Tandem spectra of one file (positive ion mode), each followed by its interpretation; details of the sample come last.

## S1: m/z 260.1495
- 33-100%: 85.0286 [C4H5O2+ loss of C8H17NO3], 99.0442 [C5H7O2+ loss of C7H15NO3], 260.1497 [C12H22NO5+ (precursor)]
- 8-33%: 86.0967 [C5H12N+ loss of C7H10O5], 201.0760 [C9H13O5+ loss of C3H9N]
- 0-8%: 84.0810 [C5H10N+ loss of C7H12O5], 117.0549 [C5H9O3+ loss of C7H13NO2], 129.1025, 130.0865 [C6H12NO2+ loss of C6H10O3], 136.0756 [C8H10NO+ loss of C4H12O4], 144.1021 [C7H14NO2+ loss of C5H8O3], 147.1128
Annotation?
Level 3: CAR 5:1;O | C12H21NO5 | [M+H]+. tR 0.7 min.

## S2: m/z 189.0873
- 33-100%: 86.0966 [C5H12N+ loss of C2HNO4], 114.0551 [C5H8NO2+ loss of C2H5NO2], 189.0872 [C7H13N2O4+ (precursor)]
- 8-33%: 96.0445 [C5H6NO+ loss of C2H7NO3], 157.0610 [C6H9N2O3+ loss of CH4O]
- 0-8%: 111.0442 [C6H7O2+ loss of CH6N2O2], 139.0501 [C6H7N2O2+ loss of CH6O2]
Identity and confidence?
The ion is C7H13N2O4+. tR 0.7 min.
Possible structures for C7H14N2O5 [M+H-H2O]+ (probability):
[4-hydroxy-2-(hydroxymethyl)-5-methoxyoxolan-3-yl]urea, COC1OC(CO)C(NC(N)=O)C1O (11%)
other (89%)

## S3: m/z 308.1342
- 33-100%: 244.1184 [C11H18NO5+ loss of CH2O2 + H2O], 262.1290 [C11H20NO6+ loss of CH2O2], 272.1133 [C12H18NO6+ loss of 2 H2O], 290.1239 [C12H20NO7+ loss of H2O], 308.1342 [C12H22NO8+ (precursor)]
- 8-33%: 86.0967 [C5H12N+], 97.0285 [C5H5O2+], 128.1071 [C7H14NO+ loss of C5H8O7], 226.1078 [C11H16NO4+ loss of CH6O4]
- 0-8%: 132.1022 [C6H14NO2+ loss of C6H8O6], 158.0453 [C6H8NO4+ loss of C6H14O4], 164.1071 [C10H14NO+ loss of C2H8O7]
Best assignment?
Level 3: related to the [M+H]+ ion of a known compound, CC(C)CC(NC(C=O)C(O)C(O)C(O)CO)C(=O)O, with +O -H2 (+13.9793 Da). That gives C12H21NO8 ([M+H]+). Likely change: CH2 oxidized to a carbonyl. The scaffold is a hypothesis. tR 0.7 min.

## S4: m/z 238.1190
- 33-100%: 123.0554 [C6H7N2O+ loss of C5H9NO2]
- 8-33%: 116.0708 [C5H10NO2+ loss of C6H6N2O], 141.0659 [C6H9N2O2+ loss of C5H7NO], 238.1192 [C11H16N3O3+ (precursor)]
- 0-8%: 81.0450 [C4H5N2+ loss of C7H11NO3]
Annotation?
Likely formula C11H15N3O3 ([M+H]+, ion C11H16N3O3+). tR 0.7 min.
Possible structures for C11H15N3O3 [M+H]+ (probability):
O=C(O)C1CCCN1C(=O)CCc1c[nH]cn1 (in silico) (21%)
other (79%)

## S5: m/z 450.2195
- 33-100%: 173.1288 [C8H17N2O2+]
- 8-33%: 86.0966 [C5H12N+], 106.0500 [C3H8NO3+], 117.0660 [C4H9N2O2+], 145.0609 [C5H9N2O3+], 201.1238 [C9H17N2O3+], 214.0827 [C8H12N3O4+], 232.0931 [C8H14N3O5+], 250.1035 [C8H16N3O6+], 258.1461 [C11H20N3O4+ loss of C6H12N2O5], 345.1777 [C14H25N4O6+ loss of C3H7NO3]
- 0-8%: 87.0554 [C3H7N2O+], 128.1070 [C7H14NO+], 157.0605 [C6H9N2O3+]
Which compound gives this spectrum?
Likely formula C17H31N5O9 ([M+H]+, ion C17H32N5O9+). Likely class: Polypeptides. tR 0.7 min.
Possible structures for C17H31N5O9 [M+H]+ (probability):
CCC(C)C(N)C(=O)NC(CO)C(=O)NCC(=O)NC(CO)C(=O)NC(CO)C(=O)O (8%)
CC(C)CC(NC(=O)C(N)CO)C(=O)NCC(=O)NC(CO)C(=O)NC(CO)C(=O)O (in silico) (8%)
other (84%)

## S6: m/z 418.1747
- 33-100%: 85.0286 [C4H5O2+], 91.0391 [C3H7O3+], 97.0286 [C5H5O2+], 127.0391 [C6H7O3+], 145.0497 [C6H9O4+], 163.0603 [C6H11O5+], 203.0739 [C9H15O3S+], 221.0846 [C9H17O4S+ loss of C6H15NO6]
- 8-33%: 89.0421 [C4H9S+], 99.0442 [C5H7O2+], 119.0527 [C5H11OS+], 161.0270 [C6H9O3S+]
- 0-8%: 109.0286 [C6H5O2+], 143.0164 [C6H7O2S+]
Which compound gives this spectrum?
Likely formula C15H28O10S ([M+NH4]+, ion C15H32NO10S+). Likely class: Organooxygen compounds. tR 0.7 min.
Possible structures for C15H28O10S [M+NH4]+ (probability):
CC(C)SC1OC(CO)C(O)C(O)C1OC1OC(CO)C(O)C(O)C1O (10%)
CC(C)SC1OC(CO)C(OC2OC(CO)C(O)C(O)C2O)C(O)C1O (in silico) (4%)
other (86%)

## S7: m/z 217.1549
- 33-100%: 100.0758 [C5H10NO+ loss of C5H11NO2], 118.0864 [C5H12NO2+ loss of C5H9NO], 171.1494 [C9H19N2O+ loss of CH2O2], 217.1550 [C10H21N2O3+ (precursor)]
- 8-33%: 126.0552, 155.1294, 199.1079
- 0-8%: 86.0603 [C4H8NO+ loss of C6H13NO2], 125.0236, 140.0700 [C7H10NO2+ loss of C3H11NO], 157.0975 [C7H13N2O2+ loss of C3H8O], 158.0814 [C7H12NO3+ loss of C3H9N], 172.0606, 199.1443 [C10H19N2O2+ loss of H2O]
Annotation?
Likely formula C10H20N2O3 ([M+H]+, ion C10H21N2O3+). tR 0.8 min.
Possible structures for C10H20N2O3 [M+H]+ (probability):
2-(5-aminopentanoylamino)-3-methylbutanoic acid, CC(C)C(NC(=O)CCCCN)C(=O)O (30%)
Valylvaline, CC(C)C(N)C(=O)NC(C(=O)O)C(C)C (4%)
other (66%)

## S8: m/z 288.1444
- 33-100%: 85.0286 [C4H5O2+], 109.0286 [C6H5O2+ loss of C7H17NO4], 288.1445 [C13H22NO6+ (precursor)]
- 8-33%: 127.0392 [C6H7O3+ loss of C7H15NO3], 171.1495, 229.0711 [C10H13O6+ loss of C3H9N]
- 0-8%: 144.1017 [C7H14NO2+ loss of C6H8O4], 175.1190
Identity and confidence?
The ion is C13H22NO6+. Likely class: Fatty Acyls. tR 0.8 min.

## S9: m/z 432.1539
- 33-100%: 85.0286 [C4H5O2+], 91.0391 [C3H7O3+], 97.0285 [C5H5O2+], 127.0391 [C6H7O3+], 141.0183 [C6H5O4+], 145.0497 [C6H9O4+], 163.0602 [C6H11O5+]
- 8-33%: 103.0391 [C4H7O3+], 159.0290 [C6H7O5+], 221.0845 [C9H17O4S+]
- 0-8%: 95.0129 [C5H3O2+], 99.0442 [C5H7O2+], 119.0526 [C5H11OS+], 203.0739 [C9H15O3S+]
Which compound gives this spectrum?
Likely formula C15H26O11S ([M+NH4]+, ion C15H30NO11S+). tR 0.8 min.

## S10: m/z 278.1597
- 33-100%: 214.1440 [C11H20NO3+ loss of CH2O2 + H2O], 242.1391 [C12H20NO4+ loss of 2 H2O], 260.1495 [C12H22NO5+ loss of H2O]
- 8-33%: 86.0965 [C5H12N+ loss of C7H12O6], 145.0735, 196.1329 [C11H18NO2+ loss of CH6O4], 232.1546 [C11H22NO4+ loss of CH2O2]
- 0-8%: 98.0967, 132.1019 [C6H14NO2+ loss of C6H10O4], 140.1069 [C8H14NO+ loss of C4H10O5], 173.0924, 224.1294 [C12H18NO3+ loss of 3 H2O]
Annotation?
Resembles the [M+H]+ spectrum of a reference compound (CC(C)CC(NC(C=O)C(O)C(O)C(O)CO)C(=O)O, m/z 294.1547); the precursor differs by -O. Ion C12H24NO6+, neutral C12H23NO6. The link is tentative. tR 0.8 min.

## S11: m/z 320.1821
- 33-100%: 173.1287 [C8H17N2O2+ loss of C5H9NO4]
- 8-33%: 86.0966 [C5H12N+], 201.1235 [C9H17N2O3+ loss of C4H9NO3]
- 0-8%: 87.0554 [C3H7N2O+], 120.0656 [C4H10NO3+], 128.1071 [C7H14NO+ loss of C6H12N2O5]
Best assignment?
Likely formula C13H25N3O6 ([M+H]+, ion C13H26N3O6+). Likely class: Polypeptides. tR 0.8 min.
Possible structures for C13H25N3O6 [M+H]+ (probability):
Ser-Ile-Thr, CCC(C)C(NC(=O)C(N)CO)C(=O)NC(C(=O)O)C(C)O (43%)
Ser-Leu-Thr, CC(C)CC(NC(=O)C(N)CO)C(=O)NC(C(=O)O)C(C)O (7%)
other (50%)

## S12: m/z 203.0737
- 33-100%: 97.0285 [C5H5O2+ loss of C4H10OS]
- 8-33%: 85.0286 [C4H5O2+ loss of C5H10OS], 89.0421 [C4H9S+ loss of C5H6O3], 101.0057 [C4H5OS+ loss of C5H10O2], 115.0213 [C5H7OS+ loss of C4H8O2], 127.0391 [C6H7O3+ loss of C3H8S], 143.0163 [C6H7O2S+ loss of C3H8O], 161.0268 [C6H9O3S+ loss of C3H6]
- 0-8%: 81.0338 [C5H5O+ loss of C4H10O2S], 85.0109 [C4H5S+ loss of C5H10O3], 87.0265 [C4H7S+ loss of C5H8O3], 99.0441 [C5H7O2+ loss of C4H8OS], 113.0056 [C5H5OS+ loss of C4H10O2], 203.0738 [C9H15O3S+ (precursor)]
What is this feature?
Best ion formula, uncertain: C9H15O3S+. tR 0.8 min.

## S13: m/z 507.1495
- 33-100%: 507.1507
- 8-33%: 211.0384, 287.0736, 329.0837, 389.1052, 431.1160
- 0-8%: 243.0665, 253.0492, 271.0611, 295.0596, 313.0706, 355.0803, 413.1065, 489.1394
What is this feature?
No annotation. tR 0.9 min.

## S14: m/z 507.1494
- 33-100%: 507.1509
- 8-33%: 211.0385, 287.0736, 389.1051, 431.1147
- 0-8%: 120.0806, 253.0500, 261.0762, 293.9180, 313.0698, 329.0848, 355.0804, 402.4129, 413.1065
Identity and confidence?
Unassigned. tR 0.9 min.

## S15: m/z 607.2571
- 33-100%: 201.1234 [C9H17N2O3+], 217.0822 [C8H13N2O5+], 229.1186 [C10H17N2O4+]
- 8-33%: 86.0967 [C5H12N+], 102.0551 [C4H8NO2+], 106.0500 [C3H8NO3+], 127.0500 [C5H7N2O2+], 145.0608 [C5H9N2O3+], 199.0709 [C8H11N2O4+], 256.0929 [C10H14N3O5+], 286.1385, 361.1360 [C13H21N4O8+], 484.2032, 502.2137 [C20H32N5O10+ loss of C3H7NO3]
What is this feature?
Likely formula C23H38N6O13 ([M+H]+, ion C23H39N6O13+). tR 1.0 min.

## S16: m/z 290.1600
- 33-100%: 85.0286 [C4H5O2+], 111.0441 [C6H7O2+ loss of C7H17NO4], 290.1601 [C13H24NO6+ (precursor)]
- 8-33%: 86.0965 [C5H12N+], 101.0600 [C5H9O2+ loss of C8H15NO4], 129.0547 [C6H9O3+ loss of C7H15NO3], 143.1181, 173.1287, 213.0760 [C10H13O5+ loss of C3H11NO], 231.0866 [C10H15O6+ loss of C3H9N]
- 0-8%: 120.0655 [C4H10NO3+ loss of C9H14O3], 126.0220, 147.0655 [C6H11O4+ loss of C7H13NO2], 201.1238
Which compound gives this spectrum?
acylcarnitine; CAR 6:1;O2; C13H23NO6; [M+H]+. Only the carbons, unsaturation and extra oxygens of the chain are known. tR 1.0 min.

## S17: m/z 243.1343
- 33-100%: 84.0446 [C4H6NO+ loss of C7H13NO3], 86.0966 [C5H12N+ loss of C6H7NO4], 129.0660 [C5H9N2O2+ loss of C6H10O2], 132.1021 [C6H14NO2+ loss of C5H5NO2], 197.1286 [C10H17N2O2+ loss of CH2O2]
- 8-33%: 127.0502 [C5H7N2O2+ loss of C6H12O2], 243.1347 [C11H19N2O4+ (precursor)]
- 0-8%: 169.1330 [C9H17N2O+ loss of C2H2O3]
Identity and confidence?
Likely formula C11H18N2O4 ([M+H]+, ion C11H19N2O4+). Likely class: Carboxylic acids and derivatives. tR 1.0 min.
Possible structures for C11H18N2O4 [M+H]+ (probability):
3-(5-butan-2-yl-3,6-dioxopiperazin-2-yl)propanoic acid, CCC(C)C1NC(=O)C(CCC(=O)O)NC1=O (7%)
PyroglutamylIsoleucine, CCC(C)C(NC(=O)C1CCC(=O)N1)C(=O)O (6%)
Pyroglutamylleucine, CC(C)CC(NC(=O)C1CCC(=O)N1)C(=O)O (5%)
other (82%)

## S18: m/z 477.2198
- 33-100%: 183.1131 [C9H15N2O2+], 203.1028 [C8H15N2O4+], 229.1188 [C10H17N2O4+], 231.0978 [C9H15N2O5+]
- 8-33%: 84.0447 [C4H6NO+], 101.0711 [C4H9N2O+], 102.0555 [C4H8NO2+], 118.0864 [C5H12NO2+], 140.0708 [C7H10NO2+], 168.0656 [C8H10NO3+], 185.0920 [C8H13N2O3+], 247.1295 [C10H19N2O5+], 360.1406 [C14H22N3O8+ loss of C5H11NO2]
- 0-8%: 213.0872 [C9H13N2O4+]
Annotation?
Likely formula C19H32N4O10 ([M+H]+, ion C19H33N4O10+). Likely class: Polypeptides. tR 1.1 min.
Possible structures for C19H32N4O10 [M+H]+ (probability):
CC(C)C(NC(=O)C(CCC(=O)O)NC(=O)C(CCC(=O)O)NC(=O)C(N)C(C)O)C(=O)O (in silico) (16%)
other (84%)

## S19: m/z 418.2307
- 33-100%: 187.0716 [C7H11N2O4+], 187.1443 [C9H19N2O2+], 204.0982 [C7H14N3O4+]
- 8-33%: 86.0966 [C5H12N+], 87.0555 [C3H7N2O+], 101.0711 [C4H9N2O+], 124.0395 [C6H6NO2+], 145.0611 [C5H9N2O3+], 170.0450 [C7H8NO4+], 186.0878 [C7H12N3O3+], 215.1393 [C10H19N2O3+]
- 0-8%: 143.1181 [C7H15N2O+], 169.0614 [C7H9N2O3+], 330.1656 [C14H24N3O6+ loss of C3H8N2O]
Best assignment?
Likely formula C17H31N5O7 ([M+H]+, ion C17H32N5O7+). Likely class: Polypeptides. tR 1.2 min.
Possible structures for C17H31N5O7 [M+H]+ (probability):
CC(C)CC(NC(=O)C(N)C(C)O)C(=O)NC(CC(N)=O)C(=O)NC(C)C(=O)O (in silico) (10%)
CCC(C)C(NC(=O)C(N)C(C)O)C(=O)NC(CC(N)=O)C(=O)NC(C)C(=O)O (in silico) (4%)
other (86%)

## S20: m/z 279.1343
- 33-100%: 116.0707 [C5H10NO2+ (*N1CCCC1C(=O)O)], 136.0759 [C8H10NO+ tyrosine immonium]
- 8-33%: 279.1341 [C14H19N2O4+ (precursor)]
- 0-8%: 91.0544 [C7H7+ benzyl/tropylium], 119.0490 [C8H7O+ loss of C6H12N2O3], 147.0442 [C9H7O2+ loss of C5H12N2O2], 149.0233, 262.1076 [C14H16NO4+ loss of NH3]
Identity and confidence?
C14H18N2O4, seen as [M+H]+. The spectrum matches tyrosyl-proline, NC(Cc1ccc(O)cc1)C(=O)N1CCCC1C(=O)O (MSI level 2). A positional isomer or stereoisomer could give the same spectrum. Compound class: Organic acids and derivatives > Carboxylic acids and derivatives. tR 1.4 min.

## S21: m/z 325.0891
- 33-100%: 204.0692 [C8H14NO3S+ loss of C3H7NO2S]
- 8-33%: 120.9955 [C3H5O3S+], 122.0271 [C3H8NO2S+], 151.9836 [C3H6NO2S2+ loss of C8H15NO3], 206.0846 [C8H16NO3S+ loss of C3H5NO2S], 241.0314 [C6H13N2O4S2+ loss of C5H8O]
- 0-8%: 153.9995 [C3H8NO2S2+ loss of C8H13NO3], 325.0892 [C11H21N2O5S2+ (precursor)]
Identity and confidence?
Likely formula C11H20N2O5S2 ([M+H]+, ion C11H21N2O5S2+). Likely class: Carboxylic acids and derivatives. tR 1.4 min.
Possible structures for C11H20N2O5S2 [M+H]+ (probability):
CCCCC(=O)NC(CSSCC(N)C(=O)O)C(=O)O (in silico) (22%)
other (78%)

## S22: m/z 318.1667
- 33-100%: 86.0966 [C5H12N+], 132.1020 [C6H14NO2+ loss of C7H10N2O4], 159.0766 [C6H11N2O3+ loss of C7H13NO3], 187.0715 [C7H11N2O4+ loss of C6H13NO2]
- 8-33%: 88.0396 [C3H6NO2+], 141.0660 [C6H9N2O2+ loss of C7H15NO4], 173.1288 [C8H17N2O2+ loss of C5H7NO4]
- 0-8%: 84.0446 [C4H6NO+], 96.0445 [C5H6NO+], 99.0553 [C4H7N2O+], 102.0553 [C4H8NO2+], 124.0396 [C6H6NO2+ loss of C7H18N2O4], 203.1390 [C9H19N2O3+ loss of C4H5NO3], 254.1494 [C12H20N3O3+ loss of CH2O2 + H2O]
What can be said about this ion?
Likely formula C13H23N3O6 ([M+H]+, ion C13H24N3O6+). tR 1.4 min.

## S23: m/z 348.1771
- 33-100%: 86.0966 [C5H12N+], 132.1020 [C6H14NO2+]
- 8-33%: 84.0447 [C4H6NO+], 126.0550 [C6H8NO2+], 171.0767 [C7H11N2O3+ loss of C7H15NO4], 173.1286 [C8H17N2O2+ loss of C6H9NO5], 189.0874 [C7H13N2O4+ loss of C7H13NO3], 199.0719 [C8H11N2O4+ loss of C6H15NO3], 217.0824 [C8H13N2O5+ loss of C6H13NO2], 219.1345 [C9H19N2O4+ loss of C5H7NO3]
- 0-8%: 102.0550 [C4H8NO2+], 181.0611 [C8H9N2O3+ loss of C6H17NO4], 201.1234 [C9H17N2O3+ loss of C5H9NO4], 330.1673 [C14H24N3O6+ loss of H2O]
Identity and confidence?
Likely formula C14H25N3O7 ([M+H]+, ion C14H26N3O7+). Likely class: Polypeptides. tR 1.5 min.
Possible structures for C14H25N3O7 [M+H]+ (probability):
Glu-Ser-Leu, CC(C)CC(NC(=O)C(CO)NC(=O)C(N)CCC(=O)O)C(=O)O (10%)
Glu-Ser-Ile, CCC(C)C(NC(=O)C(CO)NC(=O)C(N)CCC(=O)O)C(=O)O (4%)
other (86%)

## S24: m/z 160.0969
- 33-100%: 76.0396 [C2H6NO2+ loss of C5H8O], 85.0650 [C5H9O+ loss of C2H5NO2], 113.9639
- 8-33%: 131.9743, 141.9590
- 0-8%: 90.9480, 114.0913 [C6H12NO+ loss of CH2O2], 160.0963 [C7H14NO3+ (precursor)]
Which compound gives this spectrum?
Likely formula C7H13NO3 ([M+H]+, ion C7H14NO3+). Likely class: Carboxylic acids and derivatives. tR 1.9 min.
Possible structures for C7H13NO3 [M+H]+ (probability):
Gly-C5:0, CCCCC(=O)NCC(=O)O (7%)
Isovalerylglycine, CC(C)CC(=O)NCC(=O)O (7%)
other (86%)

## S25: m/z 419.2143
- 33-100%: 102.0551 [C4H8NO2+], 132.1022 [C6H14NO2+], 173.0923 [C7H13N2O3+], 173.1286 [C8H17N2O2+], 201.0872 [C8H13N2O4+], 201.1237 [C9H17N2O3+], 219.1342 [C9H19N2O4+]
- 8-33%: 86.0966 [C5H12N+], 155.0815 [C7H11N2O2+], 288.1198 [C11H18N3O6+ loss of C6H13NO2]
- 0-8%: 84.0447 [C4H6NO+], 155.1182 [C8H15N2O+], 270.1089 [C11H16N3O5+ loss of C6H15NO3], 401.2050 [C17H29N4O7+ loss of H2O]
Which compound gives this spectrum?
Likely formula C17H30N4O8 ([M+H]+, ion C17H31N4O8+). tR 1.9 min.
Possible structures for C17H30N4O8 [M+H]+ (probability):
CC(C)CC(NC(=O)C(CO)NC(=O)C(CCC(=O)O)NC(=O)C(C)N)C(=O)O (in silico) (13%)
CCC(C)C(NC(=O)C(CO)NC(=O)C(CCC(=O)O)NC(=O)C(C)N)C(=O)O (in silico) (4%)
other (83%)

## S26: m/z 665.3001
- 33-100%: 86.0967 [C5H12N+], 189.0872 [C7H13N2O4+], 217.0823 [C8H13N2O5+], 415.1468 [C16H23N4O9+]
- 8-33%: 102.0551 [C4H8NO2+], 126.0551 [C6H8NO2+], 154.0501 [C7H8NO3+], 171.0766 [C7H11N2O3+], 173.1288 [C8H17N2O2+], 199.0717 [C8H11N2O4+], 346.1246 [C13H20N3O8+], 433.1576 [C16H25N4O10+], 518.2471 [C21H36N5O10+ loss of C5H9NO4], 528.2298
What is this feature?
Likely formula C26H44N6O14 ([M+H]+, ion C26H45N6O14+). Likely class: Polypeptides. tR 2.0 min.

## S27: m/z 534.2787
- 33-100%: 173.1287 [C8H17N2O2+], 201.1236 [C9H17N2O3+], 229.1187 [C10H17N2O4+], 298.1403 [C13H20N3O5+], 316.1509 [C13H22N3O6+]
- 8-33%: 86.0966 [C5H12N+], 102.0551 [C4H8NO2+], 199.0715 [C8H11N2O4+], 288.1555 [C12H22N3O5+], 306.1662 [C12H24N3O6+], 383.2296 [C18H31N4O5+ loss of C4H9NO5], 401.2393, 411.2241
- 0-8%: 219.1341 [C9H19N2O4+]
What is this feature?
Likely formula C22H39N5O10 ([M+H]+, ion C22H40N5O10+). tR 2.0 min.
Possible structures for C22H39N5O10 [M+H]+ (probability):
CC(C)CC(NC(=O)C(CO)NC(=O)C(CCC(=O)O)NC(=O)C(N)C(C)C)C(=O)NC(CO)C(=O)O (in silico) (6%)
CCC(C)C(NC(=O)C(CO)NC(=O)C(CCC(=O)O)NC(=O)C(N)C(C)C)C(=O)NC(CO)C(=O)O (in silico) (4%)
other (90%)

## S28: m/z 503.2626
- 33-100%: 110.0714 [C5H8N3+], 285.1351 [C15H17N4O2+]
- 8-33%: 86.0966 [C5H12N+], 129.1025 [C6H13N2O+], 147.1132 [C6H15N2O2+], 166.0613 [C7H8N3O2+], 212.1190 [C13H14N3+], 257.1407 [C14H17N4O+], 268.1084 [C15H14N3O2+], 386.1826 [C19H24N5O4+ loss of C5H11NO2], 485.2510 [C24H33N6O5+ loss of H2O], 503.2559
- 0-8%: 239.1133 [C10H15N4O3+], 338.1829 [C15H24N5O4+ loss of C9H11NO2]
Best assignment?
Likely formula C24H34N6O6 ([M+H]+, ion C24H35N6O6+). Likely class: Polypeptides. tR 2.0 min.
Possible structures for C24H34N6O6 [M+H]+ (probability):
CC(C)C(NC(=O)C(NC(=O)C(Cc1cnc[nH]1)NC(=O)C(N)Cc1ccccc1)C(C)O)C(=O)O (in silico) (23%)
other (77%)

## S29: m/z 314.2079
- 33-100%: 116.0708 [C5H10NO2+ loss of C10H18N2O2], 199.1444 [C10H19N2O2+ loss of C5H9NO2]
- 8-33%: 100.0758 [C5H10NO+], 153.1388 [C9H17N2+ loss of C6H11NO4], 182.1178 [C10H16NO2+ loss of C5H12N2O2], 215.1394 [C10H19N2O3+ loss of C5H9NO], 314.2077 [C15H28N3O4+ (precursor)]
- 0-8%: 85.0287 [C4H5O2+], 154.1228 [C9H16NO+ loss of C6H12N2O3], 297.1819 [C15H25N2O4+ loss of NH3]
What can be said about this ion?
Likely formula C15H27N3O4 ([M+H]+, ion C15H28N3O4+). tR 2.0 min.

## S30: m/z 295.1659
- 33-100%: 120.0809 [C8H10N+ loss of C7H13NO4], 136.0759 [C8H10NO+ loss of C7H13NO3], 166.0865 [C9H12NO2+ loss of C6H11NO2]
- 8-33%: 84.0446 [C4H6NO+], 86.0966 [C5H12N+], 186.0916, 295.1657 [C15H23N2O4+ (precursor)]
- 0-8%: 91.0542 [C7H7+], 119.0495 [C8H7O+ loss of C7H16N2O3], 130.0500, 131.0493, 232.0972, 278.1027
What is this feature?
Formula C15H22N2O4, ion [M+H]+. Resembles H-Tyr-Leu-OH (CC(C)CC(NC(=O)C(N)Cc1ccc(O)cc1)C(=O)O) but not peak for peak; possibly an isomer. tR 2.1 min.

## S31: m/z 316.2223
- 33-100%: 85.0287 [C4H5O2+], 86.0966 [C5H12N+], 137.0600 [C8H9O2+ loss of C7H21N3O2], 171.1495 [C9H19N2O+ loss of C6H11NO3], 199.1809 [C11H23N2O+ loss of C4H7NO3]
- 8-33%: 116.0709 [C5H10NO2+], 116.1072 [C6H14NO+], 155.0706 [C8H11O3+ loss of C7H19N3O], 173.0814 [C8H13O4+ loss of C7H17N3], 173.1285 [C8H17N2O2+ loss of C7H13NO2], 199.1444 [C10H19N2O2+ loss of C5H11NO2], 216.1235 [C10H18NO4+ loss of C5H12N2], 227.1759 [C12H23N2O2+ loss of C3H7NO2], 257.1022
Identity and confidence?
Likely formula C15H29N3O4 ([M+H]+, ion C15H30N3O4+). tR 2.1 min.
Possible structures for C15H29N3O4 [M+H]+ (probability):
Leu-Leu-Ala, CC(C)CC(N)C(=O)NC(CC(C)C)C(=O)NC(C)C(=O)O (13%)
Leu-Ile-Ala, CCC(C)C(NC(=O)C(N)CC(C)C)C(=O)NC(C)C(=O)O (6%)
Ile-Leu-Ala, CCC(C)C(N)C(=O)NC(CC(C)C)C(=O)NC(C)C(=O)O (5%)
Ile-Ile-Ala, CCC(C)C(N)C(=O)NC(C(=O)NC(C)C(=O)O)C(C)CC (4%)
other (72%)

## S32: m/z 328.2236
- 33-100%: 116.0708 [C5H10NO2+], 185.1652 [C10H21N2O+ loss of C6H9NO3], 196.1335 [C11H18NO2+ loss of C5H12N2O2], 213.1601 [C11H21N2O2+ loss of C5H9NO2], 215.1395 [C10H19N2O3+ loss of C6H11NO], 328.2238 [C16H30N3O4+ (precursor)]
- 8-33%: 86.0966 [C5H12N+], 103.0390 [C4H7O3+], 114.0916 [C6H12NO+]
- 0-8%: 183.1497 [C10H19N2O+ loss of C6H11NO3], 229.1552 [C11H21N2O3+ loss of C5H9NO], 265.1276
Annotation?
Likely formula C16H29N3O4 ([M+H]+, ion C16H30N3O4+). Likely class: Carboxylic acids and derivatives. tR 2.1 min.
Possible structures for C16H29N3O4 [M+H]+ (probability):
CC(C)C(NC(=O)CCCCCN)C(=O)N1CCCC1C(=O)O (in silico) (7%)
Leu-Val-Pro, CC(C)CC(N)C(=O)NC(C(=O)N1CCCC1C(=O)O)C(C)C (4%)
other (89%)

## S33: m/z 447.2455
- 33-100%: 86.0966 [C5H12N+], 201.1236 [C9H17N2O3+], 219.1338 [C9H19N2O4+]
- 8-33%: 102.0550 [C4H8NO2+], 120.0809 [C8H10N+], 132.1023 [C6H14NO2+], 173.1287 [C8H17N2O2+], 177.1026 [C10H13N2O+], 183.1135 [C9H15N2O2+], 187.1444 [C9H19N2O2+], 200.1397 [C9H18N3O2+], 201.1426, 217.0823 [C8H13N2O5+], 229.1186 [C10H17N2O4+]
Annotation?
Likely formula C19H34N4O8 ([M+H]+, ion C19H35N4O8+). tR 2.1 min.

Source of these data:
Organism: Mus musculus
Acquired on: Q Exactive
Preparation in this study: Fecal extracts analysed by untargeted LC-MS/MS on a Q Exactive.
This injection: treatment: vehicle; material: feces; medium: high-fat diet
Dataset: BSH diet mouse fecal QE
Tags: bile, bile salt hydrolase, diet, fecal
